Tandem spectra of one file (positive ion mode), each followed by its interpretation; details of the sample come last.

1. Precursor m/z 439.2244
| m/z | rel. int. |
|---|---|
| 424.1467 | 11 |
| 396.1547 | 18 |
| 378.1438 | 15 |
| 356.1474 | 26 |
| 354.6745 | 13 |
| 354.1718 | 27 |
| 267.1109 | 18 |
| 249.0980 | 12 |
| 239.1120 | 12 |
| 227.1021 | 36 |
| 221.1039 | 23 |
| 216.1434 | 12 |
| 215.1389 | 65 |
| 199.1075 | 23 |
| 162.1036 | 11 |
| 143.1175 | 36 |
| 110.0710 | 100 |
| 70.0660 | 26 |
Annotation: Not annotated. tR 2.3 min.

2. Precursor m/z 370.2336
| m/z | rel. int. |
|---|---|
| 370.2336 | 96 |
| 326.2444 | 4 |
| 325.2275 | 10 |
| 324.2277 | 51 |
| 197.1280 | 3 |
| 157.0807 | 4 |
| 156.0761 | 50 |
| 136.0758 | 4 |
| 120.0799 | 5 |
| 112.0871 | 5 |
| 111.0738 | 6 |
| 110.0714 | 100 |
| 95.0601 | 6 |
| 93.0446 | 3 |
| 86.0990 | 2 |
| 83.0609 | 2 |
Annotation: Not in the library, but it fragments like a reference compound (CCCCCCCCCCCC(=O)NC(Cc1c[nH]cn1)C(=O)O) offset by +31.9898 = +O2. So [M+H]+ of C18H31N3O5. Probably two more oxygens; the site is not known. Treat the relationship as a lead only. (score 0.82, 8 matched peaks). tR 2.9 min.
Annotated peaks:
  370.2336 precursor
  324.2277 C17H30N3O3+ (loss of CH2O2)
  156.0761 C6H10N3O2+
  112.0871 C5H10N3+
  110.0714 C5H8N3+
  95.0601 C5H7N2+
  93.0446 C5H5N2+
  83.0609 C4H7N2+

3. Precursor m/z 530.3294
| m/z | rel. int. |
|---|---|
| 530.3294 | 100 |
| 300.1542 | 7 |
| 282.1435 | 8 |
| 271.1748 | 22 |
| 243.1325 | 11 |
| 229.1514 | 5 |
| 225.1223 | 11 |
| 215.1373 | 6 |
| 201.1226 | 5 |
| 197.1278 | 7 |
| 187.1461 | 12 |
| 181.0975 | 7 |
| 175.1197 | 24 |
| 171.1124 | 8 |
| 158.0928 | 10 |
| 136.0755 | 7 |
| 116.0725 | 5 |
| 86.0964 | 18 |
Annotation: Ion formula probably C23H44N7O7+. tR 3.1 min.
Annotated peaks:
  530.3294 precursor
  300.1542 C13H22N3O5+
  282.1435 C13H20N3O4+
  225.1223 C11H17N2O3+
  201.1226 C9H17N2O3+
  197.1278 C10H17N2O2+
  181.0975 C9H13N2O2+
  171.1124 C8H15N2O2+
  158.0928 C6H12N3O2+
  136.0755 C8H10NO+
  86.0964 C5H12N+

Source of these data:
Species: Mus musculus
Instrument: impact
Method: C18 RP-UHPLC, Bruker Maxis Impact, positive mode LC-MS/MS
